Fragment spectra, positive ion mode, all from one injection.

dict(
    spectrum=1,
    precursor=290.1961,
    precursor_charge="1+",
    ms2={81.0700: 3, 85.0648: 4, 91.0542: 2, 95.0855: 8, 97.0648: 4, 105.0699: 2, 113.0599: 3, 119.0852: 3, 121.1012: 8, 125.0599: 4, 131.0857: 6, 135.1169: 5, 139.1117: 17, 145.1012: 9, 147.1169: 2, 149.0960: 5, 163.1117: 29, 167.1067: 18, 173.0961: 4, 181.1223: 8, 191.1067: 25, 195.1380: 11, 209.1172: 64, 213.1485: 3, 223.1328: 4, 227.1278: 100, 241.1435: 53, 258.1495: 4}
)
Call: The ion is C14H28NO5+. It comes off at 521 s.
Peak assignments: m/z 95.0855 C7H11+ | m/z 97.0648 C6H9O+ | m/z 121.1012 C9H13+ | m/z 131.0857 C10H11+ | m/z 135.1169 C10H15+ | m/z 139.1117 C9H15O+ | m/z 145.1012 C11H13+ | m/z 149.0960 C10H13O+ | m/z 163.1117 C11H15O+ | m/z 181.1223 C11H17O2+ | m/z 191.1067 C12H15O2+ (C2H13NO3 lost) | m/z 195.1380 C12H19O2+ (C2H9NO3 lost) | m/z 209.1172 C12H17O3+ (C2H11NO2 lost) | m/z 227.1278 C12H19O4+ (C2H9NO lost) | m/z 241.1435 C13H21O4+ (CH7NO lost)

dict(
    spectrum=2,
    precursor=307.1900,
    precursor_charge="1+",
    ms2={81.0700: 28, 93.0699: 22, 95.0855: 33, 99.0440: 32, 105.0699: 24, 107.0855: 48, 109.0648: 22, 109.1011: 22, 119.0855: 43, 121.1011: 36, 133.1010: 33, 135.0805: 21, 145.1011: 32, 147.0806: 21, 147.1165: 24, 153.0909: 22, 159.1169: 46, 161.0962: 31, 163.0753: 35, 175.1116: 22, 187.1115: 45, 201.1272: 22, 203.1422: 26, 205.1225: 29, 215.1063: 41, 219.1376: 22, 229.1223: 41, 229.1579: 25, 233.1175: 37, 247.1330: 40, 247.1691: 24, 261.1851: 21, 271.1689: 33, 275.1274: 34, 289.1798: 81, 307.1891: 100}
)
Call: The ion is C18H27O4+. It comes off at 523 s.
Peak assignments: m/z 81.0700 C6H9+ | m/z 93.0699 C7H9+ | m/z 95.0855 C7H11+ | m/z 99.0440 C5H7O2+ | m/z 105.0699 C8H9+ | m/z 107.0855 C8H11+ | m/z 109.0648 C7H9O+ | m/z 109.1011 C8H13+ | m/z 119.0855 C9H11+ | m/z 121.1011 C9H13+ | m/z 133.1010 C10H13+ | m/z 135.0805 C9H11O+ | m/z 145.1011 C11H13+ | m/z 147.0806 C10H11O+ | m/z 147.1165 C11H15+ | m/z 153.0909 C9H13O2+ | m/z 159.1169 C12H15+ | m/z 161.0962 C11H13O+ | m/z 163.0753 C10H11O2+ | m/z 175.1116 C12H15O+ | m/z 187.1115 C13H15O+ | m/z 201.1272 C14H17O+ | m/z 203.1422 C14H19O+ | m/z 205.1225 C13H17O2+ | m/z 219.1376 C14H19O2+ (C4H8O2 lost) | m/z 229.1223 C15H17O2+ (C3H10O2 lost) | m/z 229.1579 C16H21O+ (C2H6O3 lost) | m/z 233.1175 C14H17O3+ (C4H10O lost) | m/z 247.1330 C15H19O3+ (C3H8O lost) | m/z 247.1691 C16H23O2+ (C2H4O2 lost) | m/z 261.1851 C17H25O2+ (CH2O2 lost) | m/z 271.1689 C18H23O2+ (2 H2O lost) | m/z 289.1798 C18H25O3+ (H2O lost) | m/z 307.1891 C18H27O4+ precursor

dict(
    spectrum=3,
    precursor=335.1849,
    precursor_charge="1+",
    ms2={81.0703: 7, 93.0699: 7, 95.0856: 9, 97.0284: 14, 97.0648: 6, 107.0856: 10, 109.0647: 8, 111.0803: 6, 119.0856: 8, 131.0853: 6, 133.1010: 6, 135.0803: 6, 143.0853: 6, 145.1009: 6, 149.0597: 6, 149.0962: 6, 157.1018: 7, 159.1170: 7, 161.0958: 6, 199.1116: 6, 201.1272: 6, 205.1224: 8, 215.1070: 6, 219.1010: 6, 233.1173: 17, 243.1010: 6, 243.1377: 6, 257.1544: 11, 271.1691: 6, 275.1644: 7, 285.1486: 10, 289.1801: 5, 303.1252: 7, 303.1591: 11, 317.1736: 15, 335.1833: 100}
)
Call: The ion is C19H27O5+. It comes off at 518 s.
Peak assignments: m/z 81.0703 C6H9+ | m/z 93.0699 C7H9+ | m/z 95.0856 C7H11+ | m/z 97.0284 C5H5O2+ | m/z 97.0648 C6H9O+ | m/z 107.0856 C8H11+ | m/z 109.0647 C7H9O+ | m/z 111.0803 C7H11O+ | m/z 119.0856 C9H11+ | m/z 131.0853 C10H11+ | m/z 133.1010 C10H13+ | m/z 135.0803 C9H11O+ | m/z 143.0853 C11H11+ | m/z 145.1009 C11H13+ | m/z 149.0597 C9H9O2+ | m/z 149.0962 C10H13O+ | m/z 157.1018 C12H13+ | m/z 159.1170 C12H15+ | m/z 161.0958 C11H13O+ | m/z 199.1116 C14H15O+ | m/z 201.1272 C14H17O+ | m/z 205.1224 C13H17O2+ | m/z 215.1070 C14H15O2+ | m/z 219.1010 C13H15O3+ | m/z 233.1173 C14H17O3+ | m/z 243.1377 C16H19O2+ (C3H8O3 lost) | m/z 257.1544 C17H21O2+ (C2H6O3 lost) | m/z 271.1691 C18H23O2+ (CH2O2 + H2O lost) | m/z 275.1644 C17H23O3+ (C2H4O2 lost) | m/z 285.1486 C18H21O3+ (CH6O2 lost) | m/z 289.1801 C18H25O3+ (CH2O2 lost) | m/z 303.1591 C18H23O4+ (CH4O lost) | m/z 335.1833 C19H27O5+ precursor

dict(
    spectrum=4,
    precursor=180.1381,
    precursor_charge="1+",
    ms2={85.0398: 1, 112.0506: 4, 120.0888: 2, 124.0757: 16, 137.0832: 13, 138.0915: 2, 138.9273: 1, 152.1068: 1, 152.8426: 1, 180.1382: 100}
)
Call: The ion is C11H18NO+. It comes off at 515 s.
Peak assignments: m/z 124.0757 C7H10NO+ (C4H8 lost) | m/z 137.0832 C8H11NO+• | m/z 138.0915 C8H12NO+ (C3H6 lost) | m/z 152.1068 C9H14NO+ (C2H4 lost) | m/z 180.1382 C11H18NO+ precursor

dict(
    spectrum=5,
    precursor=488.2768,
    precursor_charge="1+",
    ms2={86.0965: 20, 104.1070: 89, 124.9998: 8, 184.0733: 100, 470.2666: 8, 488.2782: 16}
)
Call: Fragments are those of a lysophosphatidylcholine. Mass fits LPC 16:4, C24H42NO7P, as [M+H]+. It comes off at 511 s.
Peak assignments: m/z 86.0965 C5H12N+ | m/z 104.1070 C5H14NO+ | m/z 124.9998 C2H6O4P+ | m/z 184.0733 C5H15NO4P+ | m/z 470.2666 C24H41NO6P+ (H2O lost) | m/z 488.2782 C24H43NO7P+ precursor

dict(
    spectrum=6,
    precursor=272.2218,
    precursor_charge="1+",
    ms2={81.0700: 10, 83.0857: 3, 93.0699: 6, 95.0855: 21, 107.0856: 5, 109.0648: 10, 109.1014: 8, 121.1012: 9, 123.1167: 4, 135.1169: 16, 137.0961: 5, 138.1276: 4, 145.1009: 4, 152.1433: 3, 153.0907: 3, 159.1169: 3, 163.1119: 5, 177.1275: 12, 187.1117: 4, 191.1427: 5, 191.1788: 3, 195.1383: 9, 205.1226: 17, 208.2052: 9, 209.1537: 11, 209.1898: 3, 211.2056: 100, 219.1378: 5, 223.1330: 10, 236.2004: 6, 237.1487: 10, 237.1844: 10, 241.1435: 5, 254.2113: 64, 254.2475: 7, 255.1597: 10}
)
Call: The ion is C15H30NO3+. It comes off at 519 s.
Peak assignments: m/z 81.0700 C6H9+ | m/z 93.0699 C7H9+ | m/z 95.0855 C7H11+ | m/z 107.0856 C8H11+ | m/z 109.0648 C7H9O+ | m/z 109.1014 C8H13+ | m/z 121.1012 C9H13+ | m/z 123.1167 C9H15+ | m/z 135.1169 C10H15+ | m/z 137.0961 C9H13O+ | m/z 177.1275 C12H17O+ (C3H13NO2 lost) | m/z 191.1427 C13H19O+ (C2H11NO2 lost) | m/z 195.1383 C12H19O2+ (C3H11NO lost) | m/z 208.2052 C14H26N+ (CH2O2 + H2O lost) | m/z 209.1537 C13H21O2+ (C2H9NO lost) | m/z 211.2056 C14H27O+ (CH3NO2 lost) | m/z 236.2004 C15H26NO+ (2 H2O lost) | m/z 237.1844 C15H25O2+ (H2O + NH3 lost) | m/z 254.2113 C15H28NO2+ (H2O lost)

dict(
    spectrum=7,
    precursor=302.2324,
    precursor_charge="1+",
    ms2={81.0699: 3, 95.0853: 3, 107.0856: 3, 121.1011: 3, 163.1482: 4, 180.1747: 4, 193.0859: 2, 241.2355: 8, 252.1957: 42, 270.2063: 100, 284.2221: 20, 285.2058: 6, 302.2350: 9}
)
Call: C16H32NO4+; most likely C16H31NO4 as [M+H]+. No structure assigned. It comes off at 506 s.
Structure candidates for C16H31NO4 [M+H]+, most likely first: NCCOC(=O)CCCCCCCCCCCCC(=O)O 0.08 | O=C(O)CCCCCCCCCCCCC(=O)NCCO (in silico) 0.05 | none of these 0.87
Peak assignments: m/z 180.1747 C12H22N+ | m/z 252.1957 C15H26NO2+ (CH6O2 lost) | m/z 270.2063 C15H28NO3+ (CH4O lost) | m/z 284.2221 C16H30NO3+ (H2O lost) | m/z 285.2058 C16H29O4+ (NH3 lost) | m/z 302.2350 C16H32NO4+ precursor

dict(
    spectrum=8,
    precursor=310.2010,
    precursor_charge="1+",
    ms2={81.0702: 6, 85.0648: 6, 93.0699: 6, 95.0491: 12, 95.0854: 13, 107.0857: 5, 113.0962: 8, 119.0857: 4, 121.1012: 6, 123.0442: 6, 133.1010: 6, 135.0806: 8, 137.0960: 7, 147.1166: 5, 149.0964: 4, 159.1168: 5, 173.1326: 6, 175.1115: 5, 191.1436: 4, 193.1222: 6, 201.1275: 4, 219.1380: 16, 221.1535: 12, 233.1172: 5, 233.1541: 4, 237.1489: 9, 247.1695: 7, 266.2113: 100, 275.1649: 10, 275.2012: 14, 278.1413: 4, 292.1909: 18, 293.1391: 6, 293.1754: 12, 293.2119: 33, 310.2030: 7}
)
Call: The ion is C17H28NO4+. It comes off at 510 s.
Peak assignments: m/z 81.0702 C6H9+ | m/z 85.0648 C5H9O+ | m/z 93.0699 C7H9+ | m/z 95.0491 C6H7O+ | m/z 95.0854 C7H11+ | m/z 107.0857 C8H11+ | m/z 113.0962 C7H13O+ | m/z 119.0857 C9H11+ | m/z 121.1012 C9H13+ | m/z 123.0442 C7H7O2+ | m/z 133.1010 C10H13+ | m/z 135.0806 C9H11O+ | m/z 137.0960 C9H13O+ | m/z 147.1166 C11H15+ | m/z 149.0964 C10H13O+ | m/z 159.1168 C12H15+ | m/z 173.1326 C13H17+ | m/z 175.1115 C12H15O+ | m/z 191.1436 C13H19O+ | m/z 193.1222 C12H17O2+ | m/z 201.1275 C14H17O+ | m/z 219.1380 C14H19O2+ (C3H9NO2 lost) | m/z 221.1535 C14H21O2+ (C3H7NO2 lost) | m/z 233.1172 C14H17O3+ (C3H11NO lost) | m/z 233.1541 C15H21O2+ (C2H7NO2 lost) | m/z 237.1489 C14H21O3+ (C3H7NO lost) | m/z 247.1695 C16H23O2+ (CH5NO2 lost) | m/z 266.2113 C16H28NO2+ (CO2 lost) | m/z 275.1649 C17H23O3+ (H2O + NH3 lost) | m/z 292.1909 C17H26NO3+ (H2O lost) | m/z 293.1754 C17H25O4+ (NH3 lost) | m/z 310.2030 C17H28NO4+ precursor

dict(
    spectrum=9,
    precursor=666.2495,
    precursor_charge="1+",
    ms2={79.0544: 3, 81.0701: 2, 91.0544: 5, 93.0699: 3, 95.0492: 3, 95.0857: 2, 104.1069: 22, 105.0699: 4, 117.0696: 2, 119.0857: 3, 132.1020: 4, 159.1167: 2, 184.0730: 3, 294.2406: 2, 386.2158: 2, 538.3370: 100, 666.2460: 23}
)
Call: Unassigned. It comes off at 524 s.

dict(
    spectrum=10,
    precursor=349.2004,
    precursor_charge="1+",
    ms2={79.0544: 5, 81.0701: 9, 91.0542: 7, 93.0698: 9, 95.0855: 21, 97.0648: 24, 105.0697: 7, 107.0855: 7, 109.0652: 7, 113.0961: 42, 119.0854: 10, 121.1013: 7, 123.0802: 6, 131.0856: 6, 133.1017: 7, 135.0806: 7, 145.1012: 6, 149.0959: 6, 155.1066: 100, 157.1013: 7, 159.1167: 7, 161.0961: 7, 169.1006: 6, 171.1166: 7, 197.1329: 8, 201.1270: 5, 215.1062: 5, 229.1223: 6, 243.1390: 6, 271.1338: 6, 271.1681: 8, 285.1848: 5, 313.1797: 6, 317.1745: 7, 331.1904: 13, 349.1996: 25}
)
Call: C20H29O5+; most likely C20H28O5 as [M+H]+. No structure assigned. It comes off at 514 s.
Peak assignments: m/z 79.0544 C6H7+ | m/z 81.0701 C6H9+ | m/z 91.0542 C7H7+ | m/z 93.0698 C7H9+ | m/z 95.0855 C7H11+ | m/z 97.0648 C6H9O+ | m/z 105.0697 C8H9+ | m/z 107.0855 C8H11+ | m/z 109.0652 C7H9O+ | m/z 113.0961 C7H13O+ | m/z 119.0854 C9H11+ | m/z 121.1013 C9H13+ | m/z 123.0802 C8H11O+ | m/z 131.0856 C10H11+ | m/z 133.1017 C10H13+ | m/z 135.0806 C9H11O+ | m/z 145.1012 C11H13+ | m/z 149.0959 C10H13O+ | m/z 155.1066 C9H15O2+ | m/z 157.1013 C12H13+ | m/z 159.1167 C12H15+ | m/z 161.0961 C11H13O+ | m/z 169.1006 C13H13+ | m/z 171.1166 C13H15+ | m/z 197.1329 C15H17+ | m/z 201.1270 C14H17O+ | m/z 215.1062 C14H15O2+ | m/z 229.1223 C15H17O2+ | m/z 285.1848 C19H25O2+ (CH2O2 + H2O lost) | m/z 313.1797 C20H25O3+ (2 H2O lost) | m/z 317.1745 C19H25O4+ (CH4O lost) | m/z 331.1904 C20H27O4+ (H2O lost) | m/z 349.1996 C20H29O5+ precursor

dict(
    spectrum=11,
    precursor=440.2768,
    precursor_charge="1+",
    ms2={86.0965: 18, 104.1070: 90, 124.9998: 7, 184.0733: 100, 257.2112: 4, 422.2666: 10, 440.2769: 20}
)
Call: Lipid: LPC 12:0 (C20H42NO7P, [M+H]+). It comes off at 514 s.
Peak assignments: m/z 86.0965 C5H12N+ | m/z 104.1070 C5H14NO+ | m/z 124.9998 C2H6O4P+ | m/z 184.0733 C5H15NO4P+ | m/z 257.2112 C15H29O3+ | m/z 422.2666 C20H41NO6P+ (H2O lost) | m/z 440.2769 C20H43NO7P+ precursor

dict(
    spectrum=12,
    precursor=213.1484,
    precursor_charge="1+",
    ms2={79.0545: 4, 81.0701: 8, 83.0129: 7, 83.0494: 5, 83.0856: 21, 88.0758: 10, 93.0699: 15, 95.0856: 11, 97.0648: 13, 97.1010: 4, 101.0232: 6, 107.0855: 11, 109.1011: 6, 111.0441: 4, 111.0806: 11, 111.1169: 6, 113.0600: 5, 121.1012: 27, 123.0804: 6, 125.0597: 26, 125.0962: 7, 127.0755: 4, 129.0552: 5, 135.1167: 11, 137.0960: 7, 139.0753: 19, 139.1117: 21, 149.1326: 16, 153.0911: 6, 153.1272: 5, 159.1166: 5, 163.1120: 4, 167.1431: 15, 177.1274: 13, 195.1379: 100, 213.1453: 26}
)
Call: C12H21O3+; most likely C12H20O3 as [M+H]+. No structure assigned. It comes off at 517 s.
Peak assignments: m/z 79.0545 C6H7+ | m/z 81.0701 C6H9+ | m/z 83.0129 C4H3O2+ | m/z 83.0494 C5H7O+ | m/z 83.0856 C6H11+ | m/z 93.0699 C7H9+ | m/z 95.0856 C7H11+ | m/z 97.0648 C6H9O+ | m/z 97.1010 C7H13+ | m/z 101.0232 C4H5O3+ | m/z 107.0855 C8H11+ | m/z 109.1011 C8H13+ | m/z 111.0441 C6H7O2+ | m/z 111.0806 C7H11O+ | m/z 111.1169 C8H15+ | m/z 113.0600 C6H9O2+ | m/z 121.1012 C9H13+ (C3H8O3 lost) | m/z 123.0804 C8H11O+ (C4H10O2 lost) | m/z 125.0597 C7H9O2+ (C5H12O lost) | m/z 125.0962 C8H13O+ (C4H8O2 lost) | m/z 129.0552 C6H9O3+ (C6H12 lost) | m/z 135.1167 C10H15+ (C2H6O3 lost) | m/z 137.0960 C9H13O+ (C3H8O2 lost) | m/z 139.0753 C8H11O2+ (C4H10O lost) | m/z 139.1117 C9H15O+ (C3H6O2 lost) | m/z 149.1326 C11H17+ (CH2O2 + H2O lost) | m/z 153.0911 C9H13O2+ (C3H8O lost) | m/z 153.1272 C10H17O+ (C2H4O2 lost) | m/z 159.1166 C12H15+ (3 H2O lost) | m/z 163.1120 C11H15O+ (CH6O2 lost) | m/z 167.1431 C11H19O+ (CH2O2 lost) | m/z 177.1274 C12H17O+ (2 H2O lost) | m/z 195.1379 C12H19O2+ (H2O lost)

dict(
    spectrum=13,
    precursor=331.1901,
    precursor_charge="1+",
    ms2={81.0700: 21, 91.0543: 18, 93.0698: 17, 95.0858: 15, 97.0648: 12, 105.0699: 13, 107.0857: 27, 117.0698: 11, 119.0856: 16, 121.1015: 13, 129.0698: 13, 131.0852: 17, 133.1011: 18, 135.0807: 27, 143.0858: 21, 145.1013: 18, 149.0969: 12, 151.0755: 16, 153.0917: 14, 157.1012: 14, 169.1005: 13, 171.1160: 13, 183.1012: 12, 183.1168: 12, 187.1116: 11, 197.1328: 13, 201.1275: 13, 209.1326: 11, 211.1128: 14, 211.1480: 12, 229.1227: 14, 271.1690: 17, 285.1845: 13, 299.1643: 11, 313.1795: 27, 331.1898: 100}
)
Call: The ion is C20H27O4+. It comes off at 523 s.
Peak assignments: m/z 81.0700 C6H9+ | m/z 91.0543 C7H7+ | m/z 93.0698 C7H9+ | m/z 95.0858 C7H11+ | m/z 97.0648 C6H9O+ | m/z 105.0699 C8H9+ | m/z 107.0857 C8H11+ | m/z 117.0698 C9H9+ | m/z 119.0856 C9H11+ | m/z 121.1015 C9H13+ | m/z 129.0698 C10H9+ | m/z 131.0852 C10H11+ | m/z 133.1011 C10H13+ | m/z 135.0807 C9H11O+ | m/z 143.0858 C11H11+ | m/z 145.1013 C11H13+ | m/z 149.0969 C10H13O+ | m/z 151.0755 C9H11O2+ | m/z 153.0917 C9H13O2+ | m/z 157.1012 C12H13+ | m/z 169.1005 C13H13+ | m/z 171.1160 C13H15+ | m/z 183.1012 C10H15O3+ | m/z 183.1168 C14H15+ | m/z 187.1116 C13H15O+ | m/z 197.1328 C15H17+ | m/z 201.1275 C14H17O+ | m/z 209.1326 C16H17+ | m/z 211.1480 C16H19+ | m/z 229.1227 C15H17O2+ | m/z 271.1690 C18H23O2+ (C2H4O2 lost) | m/z 285.1845 C19H25O2+ (CH2O2 lost) | m/z 299.1643 C19H23O3+ (CH4O lost) | m/z 313.1795 C20H25O3+ (H2O lost) | m/z 331.1898 C20H27O4+ precursor

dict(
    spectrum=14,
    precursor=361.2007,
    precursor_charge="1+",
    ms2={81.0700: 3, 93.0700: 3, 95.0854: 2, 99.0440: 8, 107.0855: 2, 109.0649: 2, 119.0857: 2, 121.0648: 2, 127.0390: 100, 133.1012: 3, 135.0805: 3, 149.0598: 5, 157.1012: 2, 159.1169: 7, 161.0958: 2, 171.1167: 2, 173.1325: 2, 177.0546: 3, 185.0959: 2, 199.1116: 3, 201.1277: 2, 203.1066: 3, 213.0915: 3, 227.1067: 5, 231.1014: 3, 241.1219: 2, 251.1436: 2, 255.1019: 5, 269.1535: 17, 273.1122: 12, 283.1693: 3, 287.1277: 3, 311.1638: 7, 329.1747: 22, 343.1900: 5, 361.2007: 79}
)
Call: The ion is C21H29O5+. It comes off at 517 s.
Peak assignments: m/z 99.0440 C5H7O2+ | m/z 127.0390 C6H7O3+ | m/z 149.0598 C9H9O2+ | m/z 159.1169 C12H15+ | m/z 227.1067 C15H15O2+ | m/z 269.1535 C18H21O2+ (C3H8O3 lost) | m/z 273.1122 C16H17O4+ (C5H12O lost) | m/z 311.1638 C20H23O3+ (CH6O2 lost) | m/z 329.1747 C20H25O4+ (CH4O lost) | m/z 343.1900 C21H27O4+ (H2O lost) | m/z 361.2007 C21H29O5+ precursor

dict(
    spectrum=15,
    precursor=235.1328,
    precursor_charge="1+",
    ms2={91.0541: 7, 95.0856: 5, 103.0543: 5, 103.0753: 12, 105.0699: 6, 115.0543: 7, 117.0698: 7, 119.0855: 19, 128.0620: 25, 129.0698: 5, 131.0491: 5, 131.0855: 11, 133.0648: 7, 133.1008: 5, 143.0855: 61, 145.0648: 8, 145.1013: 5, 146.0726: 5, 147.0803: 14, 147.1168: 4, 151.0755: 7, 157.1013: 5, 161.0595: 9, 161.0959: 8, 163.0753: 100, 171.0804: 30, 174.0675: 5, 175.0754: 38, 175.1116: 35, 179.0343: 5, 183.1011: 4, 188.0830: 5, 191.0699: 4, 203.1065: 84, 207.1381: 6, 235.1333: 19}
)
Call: The ion is C14H19O3+. It comes off at 510 s.
Peak assignments: m/z 91.0541 C7H7+ | m/z 95.0856 C7H11+ | m/z 103.0543 C8H7+ | m/z 103.0753 C5H11O2+ | m/z 105.0699 C8H9+ | m/z 115.0543 C9H7+ | m/z 117.0698 C9H9+ | m/z 119.0855 C9H11+ | m/z 128.0620 C10H8+• | m/z 129.0698 C10H9+ | m/z 131.0491 C9H7O+ | m/z 131.0855 C10H11+ | m/z 133.0648 C9H9O+ | m/z 133.1008 C10H13+ | m/z 143.0855 C11H11+ (C3H8O3 lost) | m/z 145.0648 C10H9O+ (C4H10O2 lost) | m/z 145.1013 C11H13+ (C3H6O3 lost) | m/z 147.0803 C10H11O+ (C4H8O2 lost) | m/z 147.1168 C11H15+ (C3H4O3 lost) | m/z 151.0755 C9H11O2+ (C5H8O lost) | m/z 157.1013 C12H13+ (C2H6O3 lost) | m/z 161.0595 C10H9O2+ (C4H10O lost) | m/z 161.0959 C11H13O+ (C3H6O2 lost) | m/z 163.0753 C10H11O2+ (C4H8O lost) | m/z 171.0804 C12H11O+ (C2H8O2 lost) | m/z 175.0754 C11H11O2+ (C3H8O lost) | m/z 175.1116 C12H15O+ (C2H4O2 lost) | m/z 183.1011 C10H15O3+ (C4H4 lost) | m/z 191.0699 C11H11O3+ (C3H8 lost) | m/z 203.1065 C13H15O2+ (CH4O lost) | m/z 207.1381 C13H19O2+ (CO lost) | m/z 235.1333 C14H19O3+ precursor

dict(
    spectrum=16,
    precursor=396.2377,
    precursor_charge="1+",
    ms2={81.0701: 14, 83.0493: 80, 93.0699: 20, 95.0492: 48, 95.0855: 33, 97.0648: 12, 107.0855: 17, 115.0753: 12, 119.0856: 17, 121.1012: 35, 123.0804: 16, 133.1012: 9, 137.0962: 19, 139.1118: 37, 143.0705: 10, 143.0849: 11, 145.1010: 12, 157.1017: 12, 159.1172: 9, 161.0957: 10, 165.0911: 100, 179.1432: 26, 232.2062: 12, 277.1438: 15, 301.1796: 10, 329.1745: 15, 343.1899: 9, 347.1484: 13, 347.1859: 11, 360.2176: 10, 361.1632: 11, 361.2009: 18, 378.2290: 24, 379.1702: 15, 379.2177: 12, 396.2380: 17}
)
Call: The ion is C21H34NO6+. It comes off at 519 s.
Peak assignments: m/z 81.0701 C6H9+ | m/z 83.0493 C5H7O+ | m/z 93.0699 C7H9+ | m/z 95.0492 C6H7O+ | m/z 95.0855 C7H11+ | m/z 97.0648 C6H9O+ | m/z 107.0855 C8H11+ | m/z 115.0753 C6H11O2+ | m/z 119.0856 C9H11+ | m/z 121.1012 C9H13+ | m/z 123.0804 C8H11O+ | m/z 133.1012 C10H13+ | m/z 137.0962 C9H13O+ | m/z 139.1118 C9H15O+ | m/z 143.0705 C7H11O3+ | m/z 143.0849 C11H11+ | m/z 145.1010 C11H13+ | m/z 157.1017 C12H13+ | m/z 159.1172 C12H15+ | m/z 161.0957 C11H13O+ | m/z 165.0911 C10H13O2+ | m/z 179.1432 C12H19O+ | m/z 232.2062 C16H26N+ | m/z 277.1438 C16H21O4+ | m/z 301.1796 C19H25O3+ (C2H9NO3 lost) | m/z 329.1745 C20H25O4+ (CH9NO2 lost) | m/z 343.1899 C21H27O4+ (2 H2O + NH3 lost) | m/z 347.1859 C20H27O5+ (CH7NO lost) | m/z 360.2176 C21H30NO4+ (2 H2O lost) | m/z 361.2009 C21H29O5+ (H2O + NH3 lost) | m/z 396.2380 C21H34NO6+ precursor

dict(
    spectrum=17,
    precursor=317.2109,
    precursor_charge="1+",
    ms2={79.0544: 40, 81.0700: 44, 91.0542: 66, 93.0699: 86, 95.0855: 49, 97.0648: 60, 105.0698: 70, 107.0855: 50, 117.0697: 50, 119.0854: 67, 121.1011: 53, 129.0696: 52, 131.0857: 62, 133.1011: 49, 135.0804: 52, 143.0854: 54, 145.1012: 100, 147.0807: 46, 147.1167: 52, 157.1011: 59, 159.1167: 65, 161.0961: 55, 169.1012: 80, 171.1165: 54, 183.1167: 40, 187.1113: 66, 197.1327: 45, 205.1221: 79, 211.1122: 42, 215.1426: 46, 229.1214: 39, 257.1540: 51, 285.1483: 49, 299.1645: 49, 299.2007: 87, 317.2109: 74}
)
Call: The ion is C20H29O3+. It comes off at 508 s.
Structure candidates for C20H28O3 [M+H]+, most likely first: CCC=CC=COC=CC=CCC=CCC=CCCCC(=O)O 0.06 | CCC=CCC=CC=CC=CC1OC(=O)CCCC=CCC1O 0.04 | CC=CC1CC2OC2C1C=CCC=CCC=CCCCC(=O)O 0.03 | none of these 0.87
Peak assignments: m/z 79.0544 C6H7+ | m/z 81.0700 C6H9+ | m/z 91.0542 C7H7+ | m/z 93.0699 C7H9+ | m/z 95.0855 C7H11+ | m/z 97.0648 C6H9O+ | m/z 105.0698 C8H9+ | m/z 107.0855 C8H11+ | m/z 117.0697 C9H9+ | m/z 119.0854 C9H11+ | m/z 121.1011 C9H13+ | m/z 129.0696 C10H9+ | m/z 131.0857 C10H11+ | m/z 133.1011 C10H13+ | m/z 135.0804 C9H11O+ | m/z 143.0854 C11H11+ | m/z 145.1012 C11H13+ | m/z 147.0807 C10H11O+ | m/z 147.1167 C11H15+ | m/z 157.1011 C12H13+ | m/z 159.1167 C12H15+ | m/z 161.0961 C11H13O+ | m/z 169.1012 C13H13+ | m/z 171.1165 C13H15+ | m/z 183.1167 C14H15+ | m/z 187.1113 C13H15O+ | m/z 197.1327 C15H17+ | m/z 205.1221 C13H17O2+ | m/z 215.1426 C15H19O+ | m/z 229.1214 C15H17O2+ (C5H12O lost) | m/z 257.1540 C17H21O2+ (C3H8O lost) | m/z 299.2007 C20H27O2+ (H2O lost) | m/z 317.2109 C20H29O3+ precursor

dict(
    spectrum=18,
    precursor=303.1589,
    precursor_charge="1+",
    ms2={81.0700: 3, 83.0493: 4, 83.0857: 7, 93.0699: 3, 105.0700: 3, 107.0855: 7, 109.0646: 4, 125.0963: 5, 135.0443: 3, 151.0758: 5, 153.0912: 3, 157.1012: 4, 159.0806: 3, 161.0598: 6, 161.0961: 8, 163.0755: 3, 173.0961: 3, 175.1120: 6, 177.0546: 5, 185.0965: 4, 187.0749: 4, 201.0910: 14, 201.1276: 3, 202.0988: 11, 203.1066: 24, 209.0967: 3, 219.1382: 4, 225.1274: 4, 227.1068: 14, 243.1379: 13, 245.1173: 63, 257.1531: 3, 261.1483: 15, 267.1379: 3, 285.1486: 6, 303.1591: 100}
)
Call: The ion is C18H23O4+. It comes off at 520 s.
Peak assignments: m/z 81.0700 C6H9+ | m/z 83.0493 C5H7O+ | m/z 83.0857 C6H11+ | m/z 93.0699 C7H9+ | m/z 105.0700 C8H9+ | m/z 107.0855 C8H11+ | m/z 109.0646 C7H9O+ | m/z 125.0963 C8H13O+ | m/z 135.0443 C8H7O2+ | m/z 151.0758 C9H11O2+ | m/z 153.0912 C9H13O2+ | m/z 157.1012 C12H13+ | m/z 159.0806 C11H11O+ | m/z 161.0598 C10H9O2+ | m/z 161.0961 C11H13O+ | m/z 163.0755 C10H11O2+ | m/z 173.0961 C12H13O+ | m/z 175.1120 C12H15O+ | m/z 177.0546 C10H9O3+ | m/z 185.0965 C13H13O+ | m/z 187.0749 C12H11O2+ | m/z 201.0910 C13H13O2+ | m/z 201.1276 C14H17O+ | m/z 202.0988 C13H14O2+• | m/z 203.1066 C13H15O2+ | m/z 209.0967 C15H13O+ (C3H10O3 lost) | m/z 219.1382 C14H19O2+ (C4H4O2 lost) | m/z 225.1274 C16H17O+ (C2H6O3 lost) | m/z 227.1068 C15H15O2+ (C3H8O2 lost) | m/z 243.1379 C16H19O2+ (C2H4O2 lost) | m/z 245.1173 C15H17O3+ (C3H6O lost) | m/z 257.1531 C17H21O2+ (CH2O2 lost) | m/z 261.1483 C16H21O3+ (C2H2O lost) | m/z 267.1379 C18H19O2+ (2 H2O lost) | m/z 285.1486 C18H21O3+ (H2O lost) | m/z 303.1591 C18H23O4+ precursor

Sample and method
Source given for the study: Ocean Environmental Samples
Instrument: Q Exactive
Study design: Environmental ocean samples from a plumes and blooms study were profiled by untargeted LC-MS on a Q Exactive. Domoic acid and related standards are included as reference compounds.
This injection: method: Q Exactive LC-MS
Project: 220420 PlumesBlooms EnvMetabOrbi
Tags: Ocean
